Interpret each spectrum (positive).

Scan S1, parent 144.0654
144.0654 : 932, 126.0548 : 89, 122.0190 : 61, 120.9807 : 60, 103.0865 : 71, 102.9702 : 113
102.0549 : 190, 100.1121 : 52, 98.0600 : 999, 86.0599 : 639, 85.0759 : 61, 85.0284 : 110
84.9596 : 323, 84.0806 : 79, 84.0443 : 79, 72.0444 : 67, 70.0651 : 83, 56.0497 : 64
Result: The ion is C6H10NO3+. tR 21 s.
Peaks:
  56.0497 C3H6N+
  70.0651 C4H8N+
  72.0444 C3H6NO+
  84.0443 C4H6NO+
  85.0284 C4H5O2+
  86.0599 C4H8NO+
  98.0600 C5H8NO+
  102.0549 C4H8NO2+
  126.0548 C6H8NO2+
  144.0654 C6H10NO3+ (precursor)

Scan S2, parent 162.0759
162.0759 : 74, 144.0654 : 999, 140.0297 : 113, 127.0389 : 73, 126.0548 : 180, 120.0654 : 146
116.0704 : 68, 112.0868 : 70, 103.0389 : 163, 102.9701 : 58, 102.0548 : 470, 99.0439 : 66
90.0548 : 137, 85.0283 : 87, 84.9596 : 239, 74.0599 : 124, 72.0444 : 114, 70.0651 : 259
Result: C6H12NO4+; most likely C6H11NO4 as [M+H]+. No structure assigned. tR 21 s.
Peaks:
  70.0651 C4H8N+
  72.0444 C3H6NO+
  74.0599 C3H8NO+
  85.0283 C4H5O2+
  90.0548 C3H8NO2+
  99.0439 C5H7O2+
  102.0548 C4H8NO2+
  103.0389 C4H7O3+
  116.0704 C5H10NO2+
  120.0654 C4H10NO3+
  126.0548 C6H8NO2+
  127.0389 C6H7O3+
  144.0654 C6H10NO3+
  162.0759 C6H12NO4+ (precursor)

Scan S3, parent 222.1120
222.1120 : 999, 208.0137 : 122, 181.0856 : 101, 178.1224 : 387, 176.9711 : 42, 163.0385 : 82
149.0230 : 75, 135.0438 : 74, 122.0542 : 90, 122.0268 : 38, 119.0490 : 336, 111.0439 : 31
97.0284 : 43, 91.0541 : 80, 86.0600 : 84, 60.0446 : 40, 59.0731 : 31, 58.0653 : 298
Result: The ion is C12H16NO3+. tR 22 s.
Peaks:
  58.0653 C3H8N+
  60.0446 C2H6NO+
  86.0600 C4H8NO+
  91.0541 C7H7+
  97.0284 C5H5O2+
  111.0439 C6H7O2+
  119.0490 C8H7O+
  135.0438 C8H7O2+
  149.0230 C8H5O3+
  163.0385 C9H7O3+
  178.1224 C11H16NO+
  181.0856 C10H13O3+
  222.1120 C12H16NO3+ (precursor)

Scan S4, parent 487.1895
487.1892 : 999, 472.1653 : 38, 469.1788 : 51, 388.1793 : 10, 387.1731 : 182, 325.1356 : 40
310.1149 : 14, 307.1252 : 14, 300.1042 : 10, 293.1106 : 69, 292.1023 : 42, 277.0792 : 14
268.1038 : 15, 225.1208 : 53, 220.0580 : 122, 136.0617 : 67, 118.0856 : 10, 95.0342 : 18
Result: C19H32N2NaO11+; most likely C19H32N2O11 as [M+Na]+. No structure assigned. tR 22 s.
Peaks:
  95.0342 C2H7O4+
  118.0856 C5H12NO2+
  220.0580 C9H11NNaO4+
  225.1208 C9H18N2NaO3+
  277.0792 C11H14N2NaO5+
  292.1023 C11H18NO8+
  293.1106 C12H18N2NaO5+
  300.1042 C11H19NNaO7+
  307.1252 C13H20N2NaO5+
  325.1356 C13H22N2NaO6+
  387.1731 C15H28N2NaO8+
  469.1788 C19H30N2NaO10+
  472.1653 C18H29N2NaO11+•
  487.1892 C19H32N2NaO11+ (precursor)

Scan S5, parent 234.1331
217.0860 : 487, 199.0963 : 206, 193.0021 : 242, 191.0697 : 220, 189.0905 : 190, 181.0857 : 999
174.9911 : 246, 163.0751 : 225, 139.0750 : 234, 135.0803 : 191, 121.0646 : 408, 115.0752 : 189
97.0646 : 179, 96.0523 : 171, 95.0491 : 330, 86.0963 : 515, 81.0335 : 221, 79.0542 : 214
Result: The ion is C10H20NO5+. tR 23 s.
Peaks:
  79.0542 C6H7+
  81.0335 C5H5O+
  95.0491 C6H7O+
  97.0646 C6H9O+
  115.0752 C6H11O2+
  121.0646 C8H9O+
  135.0803 C9H11O+
  139.0750 C8H11O2+
  163.0751 C10H11O2+
  181.0857 C10H13O3+
  199.0963 C10H15O4+

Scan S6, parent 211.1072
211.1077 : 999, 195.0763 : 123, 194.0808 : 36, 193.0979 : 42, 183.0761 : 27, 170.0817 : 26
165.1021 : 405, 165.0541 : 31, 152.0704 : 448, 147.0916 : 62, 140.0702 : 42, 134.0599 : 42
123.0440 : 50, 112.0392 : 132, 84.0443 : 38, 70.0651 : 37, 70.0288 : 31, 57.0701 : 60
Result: The ion is C10H15N2O3+. tR 26 s.
Peaks:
  57.0701 C4H9+
  70.0288 C3H4NO+
  70.0651 C4H8N+
  84.0443 C4H6NO+
  112.0392 C5H6NO2+
  123.0440 C7H7O2+
  134.0599 C8H8NO+
  140.0702 C7H10NO2+
  147.0916 C9H11N2+
  152.0704 C8H10NO2+
  165.0541 C9H9O3+
  165.1021 C9H13N2O+
  170.0817 C8H12NO3+
  183.0761 C8H11N2O3+
  194.0808 C10H12NO3+
  195.0763 C9H11N2O3+
  211.1077 C10H15N2O3+ (precursor)

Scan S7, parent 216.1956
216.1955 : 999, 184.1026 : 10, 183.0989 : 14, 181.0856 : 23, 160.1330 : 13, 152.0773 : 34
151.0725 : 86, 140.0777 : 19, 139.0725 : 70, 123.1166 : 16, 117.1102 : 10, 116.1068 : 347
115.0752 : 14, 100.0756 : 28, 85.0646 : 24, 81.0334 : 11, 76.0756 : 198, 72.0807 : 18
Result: C12H26NO2+; most likely C12H25NO2 as [M+H]+. No structure assigned. tR 27 s.
Ranked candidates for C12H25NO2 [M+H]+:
  1-(2-hydroxypropyl)-2,2,6,6-tetramethylpiperidin-4-ol, CC(O)CN1C(C)(C)CC(O)CC1(C)C 0.30
  1-(3-hydroxypropyl)-2,2,6,6-tetramethylpiperidin-4-ol, CC1(C)CC(O)CC(C)(C)N1CCCO (in silico) 0.08
  1-(2-methoxyethyl)-2,2,6,6-tetramethylpiperidin-4-ol, COCCN1C(C)(C)CC(O)CC1(C)C 0.04
  none of these 0.58
Peaks:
  72.0807 C4H10N+
  76.0756 C3H10NO+
  85.0646 C5H9O+
  100.0756 C5H10NO+
  115.0752 C6H11O2+
  116.1068 C6H14NO+
  123.1166 C9H15+
  216.1955 C12H26NO2+ (precursor)

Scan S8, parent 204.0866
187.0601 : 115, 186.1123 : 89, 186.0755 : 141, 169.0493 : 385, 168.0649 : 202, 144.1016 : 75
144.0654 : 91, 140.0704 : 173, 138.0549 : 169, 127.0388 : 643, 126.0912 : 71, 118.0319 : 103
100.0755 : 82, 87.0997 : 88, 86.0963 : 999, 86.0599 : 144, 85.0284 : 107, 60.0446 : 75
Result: The ion is C8H14NO5+. tR 28 s.
Peaks:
  60.0446 C2H6NO+
  85.0284 C4H5O2+
  86.0599 C4H8NO+
  86.0963 C5H12N+
  100.0755 C5H10NO+
  126.0912 C7H12NO+
  127.0388 C6H7O3+
  138.0549 C7H8NO2+
  140.0704 C7H10NO2+
  144.0654 C6H10NO3+
  168.0649 C8H10NO3+
  169.0493 C8H9O4+
  186.0755 C8H12NO4+
  187.0601 C8H11O5+

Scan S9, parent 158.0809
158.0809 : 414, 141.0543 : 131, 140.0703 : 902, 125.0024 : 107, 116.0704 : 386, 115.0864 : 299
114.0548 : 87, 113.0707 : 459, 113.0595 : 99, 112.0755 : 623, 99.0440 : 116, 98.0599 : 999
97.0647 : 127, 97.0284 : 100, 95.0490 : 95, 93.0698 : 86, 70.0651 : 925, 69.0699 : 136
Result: The ion is C7H12NO3+. tR 29 s.
Peaks:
  69.0699 C5H9+
  70.0651 C4H8N+
  95.0490 C6H7O+
  97.0284 C5H5O2+
  97.0647 C6H9O+
  98.0599 C5H8NO+
  99.0440 C5H7O2+
  112.0755 C6H10NO+
  113.0595 C6H9O2+
  114.0548 C5H8NO2+
  116.0704 C5H10NO2+
  140.0703 C7H10NO2+
  141.0543 C7H9O3+
  158.0809 C7H12NO3+ (precursor)

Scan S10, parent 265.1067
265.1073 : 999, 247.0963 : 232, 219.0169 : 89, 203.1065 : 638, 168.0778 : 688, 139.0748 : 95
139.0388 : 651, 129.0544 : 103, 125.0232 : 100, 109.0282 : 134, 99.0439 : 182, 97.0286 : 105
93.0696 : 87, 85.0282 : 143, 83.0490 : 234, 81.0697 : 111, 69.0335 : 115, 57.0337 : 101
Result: The ion is C14H17O5+. tR 30 s.
Peaks:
  57.0337 C3H5O+
  69.0335 C4H5O+
  81.0697 C6H9+
  83.0490 C5H7O+
  85.0282 C4H5O2+
  93.0696 C7H9+
  97.0286 C5H5O2+
  99.0439 C5H7O2+
  109.0282 C6H5O2+
  125.0232 C6H5O3+
  129.0544 C6H9O3+
  139.0388 C7H7O3+
  139.0748 C8H11O2+
  168.0778 C9H12O3+•
  203.1065 C13H15O2+
  247.0963 C14H15O4+
  265.1073 C14H17O5+ (precursor)

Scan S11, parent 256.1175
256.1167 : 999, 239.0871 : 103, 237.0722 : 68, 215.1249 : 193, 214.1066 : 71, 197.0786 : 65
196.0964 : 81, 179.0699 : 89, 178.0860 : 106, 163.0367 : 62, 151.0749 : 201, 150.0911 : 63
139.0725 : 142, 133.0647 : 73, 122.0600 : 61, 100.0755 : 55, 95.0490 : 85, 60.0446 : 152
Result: The ion is C12H18NO5+. tR 31 s.
Peaks:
  60.0446 C2H6NO+
  95.0490 C6H7O+
  100.0755 C5H10NO+
  122.0600 C7H8NO+
  133.0647 C9H9O+
  150.0911 C9H12NO+
  151.0749 C9H11O2+
  178.0860 C10H12NO2+
  179.0699 C10H11O3+
  196.0964 C10H14NO3+
  214.1066 C10H16NO4+
  256.1167 C12H18NO5+ (precursor)

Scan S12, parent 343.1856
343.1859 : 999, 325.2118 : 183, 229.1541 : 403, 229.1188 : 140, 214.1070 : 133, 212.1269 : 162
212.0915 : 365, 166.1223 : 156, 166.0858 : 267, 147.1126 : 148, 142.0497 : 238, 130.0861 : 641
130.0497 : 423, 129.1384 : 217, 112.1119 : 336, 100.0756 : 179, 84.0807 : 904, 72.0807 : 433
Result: C16H27N2O6+; most likely C16H26N2O6 as [M+H]+. No structure assigned. tR 32 s.
Peaks:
  72.0807 C4H10N+
  84.0807 C5H10N+
  100.0756 C5H10NO+
  112.1119 C7H14N+
  129.1384 C7H17N2+
  130.0497 C5H8NO3+
  130.0861 C6H12NO2+
  142.0497 C6H8NO3+
  147.1126 C6H15N2O2+
  166.0858 C9H12NO2+
  166.1223 C10H16NO+
  212.0915 C10H14NO4+
  212.1269 C11H18NO3+
  214.1070 C10H16NO4+
  229.1188 C10H17N2O4+
  229.1541 C11H21N2O3+
  343.1859 C16H27N2O6+ (precursor)

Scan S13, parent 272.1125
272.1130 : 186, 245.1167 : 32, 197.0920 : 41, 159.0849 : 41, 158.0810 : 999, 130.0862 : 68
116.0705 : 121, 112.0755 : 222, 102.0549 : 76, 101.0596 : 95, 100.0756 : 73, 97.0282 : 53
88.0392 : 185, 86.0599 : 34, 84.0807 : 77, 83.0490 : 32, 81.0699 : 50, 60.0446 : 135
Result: Tentative composition C12H18NO6+. Class: Carboxylic acids and derivatives. tR 32 s.
Peaks:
  60.0446 C2H6NO+
  81.0699 C6H9+
  84.0807 C5H10N+
  88.0392 C3H6NO2+
  97.0282 C5H5O2+
  100.0756 C5H10NO+
  101.0596 C5H9O2+
  102.0549 C4H8NO2+
  112.0755 C6H10NO+
  116.0705 C5H10NO2+
  130.0862 C6H12NO2+
  158.0810 C7H12NO3+
  272.1130 C12H18NO6+ (precursor)

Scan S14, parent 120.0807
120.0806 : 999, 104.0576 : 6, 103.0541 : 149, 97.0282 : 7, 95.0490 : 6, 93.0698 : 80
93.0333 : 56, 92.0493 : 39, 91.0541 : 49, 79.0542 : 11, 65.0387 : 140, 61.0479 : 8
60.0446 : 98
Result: The ion is C8H10N+. tR 33 s.
Peaks:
  65.0387 C5H5+
  79.0542 C6H7+
  91.0541 C7H7+
  92.0493 C6H6N+
  93.0698 C7H9+
  103.0541 C8H7+
  120.0806 C8H10N+ (precursor)

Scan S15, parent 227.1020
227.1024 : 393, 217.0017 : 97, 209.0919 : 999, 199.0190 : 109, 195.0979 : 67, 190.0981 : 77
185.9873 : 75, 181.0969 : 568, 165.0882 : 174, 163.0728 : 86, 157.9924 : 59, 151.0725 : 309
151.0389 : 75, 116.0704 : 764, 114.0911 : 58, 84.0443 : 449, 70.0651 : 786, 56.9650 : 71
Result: C10H15N2O4+; most likely C10H14N2O4 as [M+H]+. No structure assigned. tR 33 s.
Ranked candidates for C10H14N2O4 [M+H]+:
  PyroGlu-Pro, O=C1CCC(C(=O)N2CCCC2C(=O)O)N1 0.10
  Cyclo(Pro-Glu), O=C(O)CCC1NC(=O)C2CCCN2C1=O 0.04
  none of these 0.86
Peaks:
  70.0651 C4H8N+
  84.0443 C4H6NO+
  114.0911 C6H12NO+
  116.0704 C5H10NO2+
  151.0389 C8H7O3+
  181.0969 C9H13N2O2+
  209.0919 C10H13N2O3+
  227.1024 C10H15N2O4+ (precursor)

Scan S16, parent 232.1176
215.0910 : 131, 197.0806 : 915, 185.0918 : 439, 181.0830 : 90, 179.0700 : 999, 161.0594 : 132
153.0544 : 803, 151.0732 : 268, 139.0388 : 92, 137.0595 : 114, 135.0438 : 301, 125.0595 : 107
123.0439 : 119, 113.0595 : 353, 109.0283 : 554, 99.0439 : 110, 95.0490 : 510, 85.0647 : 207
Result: C10H18NO5+; most likely C10H14O5 as [M+NH4]+. No structure assigned. tR 35 s.
Peaks:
  85.0647 C5H9O+
  95.0490 C6H7O+
  99.0439 C5H7O2+
  109.0283 C6H5O2+
  113.0595 C6H9O2+
  123.0439 C7H7O2+
  125.0595 C7H9O2+
  135.0438 C8H7O2+
  137.0595 C8H9O2+
  139.0388 C7H7O3+
  153.0544 C8H9O3+
  161.0594 C10H9O2+
  179.0700 C10H11O3+
  197.0806 C10H13O4+
  215.0910 C10H15O5+

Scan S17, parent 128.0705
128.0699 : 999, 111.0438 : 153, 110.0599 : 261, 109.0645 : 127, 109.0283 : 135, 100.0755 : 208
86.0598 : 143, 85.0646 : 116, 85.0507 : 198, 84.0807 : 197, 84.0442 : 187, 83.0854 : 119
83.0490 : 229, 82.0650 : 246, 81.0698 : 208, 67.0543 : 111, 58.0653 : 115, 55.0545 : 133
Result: The ion is C6H10NO2+. tR 35 s.
Peaks:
  55.0545 C4H7+
  58.0653 C3H8N+
  67.0543 C5H7+
  82.0650 C5H8N+
  83.0490 C5H7O+
  84.0442 C4H6NO+
  84.0807 C5H10N+
  85.0646 C5H9O+
  86.0598 C4H8NO+
  100.0755 C5H10NO+
  110.0599 C6H8NO+
  111.0438 C6H7O2+
  128.0699 C6H10NO2+ (precursor)

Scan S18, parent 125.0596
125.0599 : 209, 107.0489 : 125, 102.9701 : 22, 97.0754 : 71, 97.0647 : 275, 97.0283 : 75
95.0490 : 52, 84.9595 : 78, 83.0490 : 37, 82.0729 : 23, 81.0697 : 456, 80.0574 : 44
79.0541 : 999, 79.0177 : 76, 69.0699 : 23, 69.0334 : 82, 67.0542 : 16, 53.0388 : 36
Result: The ion is C7H9O2+. tR 35 s.
Peaks:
  69.0334 C4H5O+
  79.0177 C5H3O+
  79.0541 C6H7+
  81.0697 C6H9+
  95.0490 C6H7O+
  97.0283 C5H5O2+
  97.0647 C6H9O+
  107.0489 C7H7O+
  125.0599 C7H9O2+ (precursor)

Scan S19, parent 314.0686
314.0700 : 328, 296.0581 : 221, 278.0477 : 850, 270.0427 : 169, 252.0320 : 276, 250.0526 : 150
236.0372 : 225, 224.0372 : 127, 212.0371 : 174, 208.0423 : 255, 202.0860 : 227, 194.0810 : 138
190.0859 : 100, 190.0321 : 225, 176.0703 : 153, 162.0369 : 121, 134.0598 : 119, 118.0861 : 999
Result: C13H16NO6S+; most likely C13H15NO6S as [M+H]+. No structure assigned. tR 36 s.
Peaks:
  118.0861 C5H12NO2+
  134.0598 C8H8NO+
  162.0369 C9H8NS+
  176.0703 C10H10NO2+
  190.0321 C10H8NOS+
  190.0859 C11H12NO2+
  194.0810 C10H12NO3+
  202.0860 C12H12NO2+
  208.0423 C10H10NO2S+
  212.0371 C9H10NO3S+
  224.0372 C10H10NO3S+
  236.0372 C11H10NO3S+
  250.0526 C12H12NO3S+
  252.0320 C11H10NO4S+
  270.0427 C11H12NO5S+
  278.0477 C13H12NO4S+
  296.0581 C13H14NO5S+
  314.0700 C13H16NO6S+ (precursor)

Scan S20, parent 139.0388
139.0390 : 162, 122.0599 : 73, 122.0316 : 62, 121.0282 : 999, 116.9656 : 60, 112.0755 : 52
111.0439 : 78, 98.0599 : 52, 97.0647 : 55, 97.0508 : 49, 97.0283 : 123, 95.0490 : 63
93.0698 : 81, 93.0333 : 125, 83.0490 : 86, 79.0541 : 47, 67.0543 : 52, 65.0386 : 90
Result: The ion is C7H7O3+. tR 36 s.
Peaks:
  65.0386 C5H5+
  67.0543 C5H7+
  83.0490 C5H7O+
  93.0333 C6H5O+
  95.0490 C6H7O+
  97.0283 C5H5O2+
  111.0439 C6H7O2+
  121.0282 C7H5O2+
  139.0390 C7H7O3+ (precursor)

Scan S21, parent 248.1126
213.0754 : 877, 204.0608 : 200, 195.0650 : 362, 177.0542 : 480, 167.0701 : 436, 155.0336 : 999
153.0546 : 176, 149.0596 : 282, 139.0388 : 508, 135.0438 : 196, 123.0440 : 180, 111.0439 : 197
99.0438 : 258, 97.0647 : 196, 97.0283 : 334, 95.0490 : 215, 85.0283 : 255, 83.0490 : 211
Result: C10H18NO6+; most likely C10H14O6 as [M+NH4]+. No structure assigned. tR 36 s.
Peaks:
  83.0490 C5H7O+
  85.0283 C4H5O2+
  95.0490 C6H7O+
  97.0283 C5H5O2+
  97.0647 C6H9O+
  99.0438 C5H7O2+
  111.0439 C6H7O2+
  123.0440 C7H7O2+
  135.0438 C8H7O2+
  139.0388 C7H7O3+
  149.0596 C9H9O2+
  153.0546 C8H9O3+
  155.0336 C7H7O4+
  167.0701 C9H11O3+
  177.0542 C10H9O3+
  195.0650 C10H11O4+
  213.0754 C10H13O5+

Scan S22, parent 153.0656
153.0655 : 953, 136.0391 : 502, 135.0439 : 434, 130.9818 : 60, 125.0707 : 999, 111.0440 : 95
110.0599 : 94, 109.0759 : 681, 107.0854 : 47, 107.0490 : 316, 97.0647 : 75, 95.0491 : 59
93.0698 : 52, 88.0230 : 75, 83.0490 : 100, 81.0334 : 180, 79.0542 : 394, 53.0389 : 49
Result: C7H9N2O2+; most likely C7H8N2O2 as [M+H]+. No structure assigned. tR 37 s.
Peaks:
  53.0389 C4H5+
  79.0542 C6H7+
  81.0334 C5H5O+
  83.0490 C5H7O+
  95.0491 C6H7O+
  97.0647 C6H9O+
  109.0759 C6H9N2+
  110.0599 C6H8NO+
  111.0440 C6H7O2+
  125.0707 C6H9N2O+
  136.0391 C7H6NO2+
  153.0655 C7H9N2O2+ (precursor)

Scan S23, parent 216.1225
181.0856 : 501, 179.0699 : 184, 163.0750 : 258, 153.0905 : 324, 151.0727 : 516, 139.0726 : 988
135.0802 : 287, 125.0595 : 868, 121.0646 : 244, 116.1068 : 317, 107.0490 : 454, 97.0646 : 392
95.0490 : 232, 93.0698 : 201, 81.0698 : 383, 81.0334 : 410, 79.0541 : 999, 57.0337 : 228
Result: The ion is C10H18NO4+. tR 39 s.
Peaks:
  57.0337 C3H5O+
  79.0541 C6H7+
  81.0334 C5H5O+
  81.0698 C6H9+
  93.0698 C7H9+
  95.0490 C6H7O+
  97.0646 C6H9O+
  107.0490 C7H7O+
  121.0646 C8H9O+
  125.0595 C7H9O2+
  135.0802 C9H11O+
  153.0905 C9H13O2+
  163.0750 C10H11O2+
  181.0856 C10H13O3+

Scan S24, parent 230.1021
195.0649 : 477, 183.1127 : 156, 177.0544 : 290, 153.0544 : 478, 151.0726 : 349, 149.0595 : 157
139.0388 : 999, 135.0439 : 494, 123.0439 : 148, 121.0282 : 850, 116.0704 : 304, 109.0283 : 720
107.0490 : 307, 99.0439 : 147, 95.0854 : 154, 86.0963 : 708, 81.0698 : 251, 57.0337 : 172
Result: The ion is C10H16NO5+. tR 40 s.
Peaks:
  57.0337 C3H5O+
  81.0698 C6H9+
  95.0854 C7H11+
  99.0439 C5H7O2+
  107.0490 C7H7O+
  109.0283 C6H5O2+
  121.0282 C7H5O2+
  123.0439 C7H7O2+
  135.0439 C8H7O2+
  139.0388 C7H7O3+
  149.0595 C9H9O2+
  153.0544 C8H9O3+
  177.0544 C10H9O3+
  195.0649 C10H11O4+

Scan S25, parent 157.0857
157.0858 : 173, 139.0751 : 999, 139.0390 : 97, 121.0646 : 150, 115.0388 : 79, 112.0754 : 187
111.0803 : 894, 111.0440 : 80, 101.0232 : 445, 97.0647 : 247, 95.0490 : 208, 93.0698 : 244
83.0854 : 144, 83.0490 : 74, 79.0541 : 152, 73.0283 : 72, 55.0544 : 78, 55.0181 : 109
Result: The ion is C8H13O3+. tR 42 s.
Peaks:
  55.0181 C3H3O+
  55.0544 C4H7+
  73.0283 C3H5O2+
  79.0541 C6H7+
  83.0490 C5H7O+
  83.0854 C6H11+
  93.0698 C7H9+
  95.0490 C6H7O+
  97.0647 C6H9O+
  101.0232 C4H5O3+
  111.0440 C6H7O2+
  111.0803 C7H11O+
  115.0388 C5H7O3+
  121.0646 C8H9O+
  139.0751 C8H11O2+
  157.0858 C8H13O3+ (precursor)

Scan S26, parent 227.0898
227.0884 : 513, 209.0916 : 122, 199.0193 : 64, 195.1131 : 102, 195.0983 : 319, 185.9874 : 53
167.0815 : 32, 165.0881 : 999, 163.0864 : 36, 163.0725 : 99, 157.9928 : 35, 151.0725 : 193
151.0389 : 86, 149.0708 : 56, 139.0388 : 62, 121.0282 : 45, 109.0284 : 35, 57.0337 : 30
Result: No confident match or formula. tR 42 s.

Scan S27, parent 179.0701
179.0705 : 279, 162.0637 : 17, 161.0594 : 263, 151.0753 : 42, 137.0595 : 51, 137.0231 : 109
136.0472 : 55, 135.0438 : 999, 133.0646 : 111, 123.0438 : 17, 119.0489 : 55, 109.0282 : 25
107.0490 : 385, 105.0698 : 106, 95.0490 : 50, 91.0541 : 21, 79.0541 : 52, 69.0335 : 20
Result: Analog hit: Caffeic acid | O=C(O)C=Cc1ccc(O)c(O)c1 | [M+H-H2O]+ | delta +16.0313 | +CH4. That gives C10H11O3+. Treat the relationship as a lead only. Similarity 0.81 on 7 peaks. May be an in-source fragment of S23. tR 43 s.
Peaks:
  79.0541 C6H7+
  95.0490 C6H7O+
  105.0698 C8H9+
  107.0490 C7H7O+
  133.0646 C9H9O+
  135.0438 C8H7O2+
  151.0753 C9H11O2+
  161.0594 C10H9O2+
  179.0705 C10H11O3+ (precursor)

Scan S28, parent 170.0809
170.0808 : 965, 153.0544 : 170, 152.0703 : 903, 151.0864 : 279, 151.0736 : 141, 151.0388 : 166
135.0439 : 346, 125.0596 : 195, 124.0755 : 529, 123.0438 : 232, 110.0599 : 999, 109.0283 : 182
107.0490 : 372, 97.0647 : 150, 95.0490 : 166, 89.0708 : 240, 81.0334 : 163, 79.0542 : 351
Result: The ion is C8H12NO3+. tR 44 s.
Peaks:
  79.0542 C6H7+
  81.0334 C5H5O+
  95.0490 C6H7O+
  97.0647 C6H9O+
  107.0490 C7H7O+
  109.0283 C6H5O2+
  110.0599 C6H8NO+
  123.0438 C7H7O2+
  124.0755 C7H10NO+
  125.0596 C7H9O2+
  135.0439 C8H7O2+
  152.0703 C8H10NO2+
  153.0544 C8H9O3+
  170.0808 C8H12NO3+ (precursor)

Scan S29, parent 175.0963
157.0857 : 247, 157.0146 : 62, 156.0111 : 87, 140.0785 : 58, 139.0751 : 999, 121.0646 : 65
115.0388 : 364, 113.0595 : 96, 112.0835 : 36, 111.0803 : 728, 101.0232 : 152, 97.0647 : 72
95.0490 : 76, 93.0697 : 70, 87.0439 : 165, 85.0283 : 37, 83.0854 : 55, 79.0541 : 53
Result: C8H15O4+; most likely C8H14O4 as [M+H]+. No structure assigned. tR 46 s.
Peaks:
  79.0541 C6H7+
  83.0854 C6H11+
  87.0439 C4H7O2+
  93.0697 C7H9+
  95.0490 C6H7O+
  97.0647 C6H9O+
  101.0232 C4H5O3+
  111.0803 C7H11O+
  113.0595 C6H9O2+
  115.0388 C5H7O3+
  121.0646 C8H9O+
  139.0751 C8H11O2+
  157.0857 C8H13O3+

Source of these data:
Organism: Alternaria
MS platform: Q Exactive
Method: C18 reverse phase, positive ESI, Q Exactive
Material: fungal culture extract
Extract: ethyl acetate
Time: 3 weeks
Dataset: Chemical and Genetic Fungal Diversity
Repository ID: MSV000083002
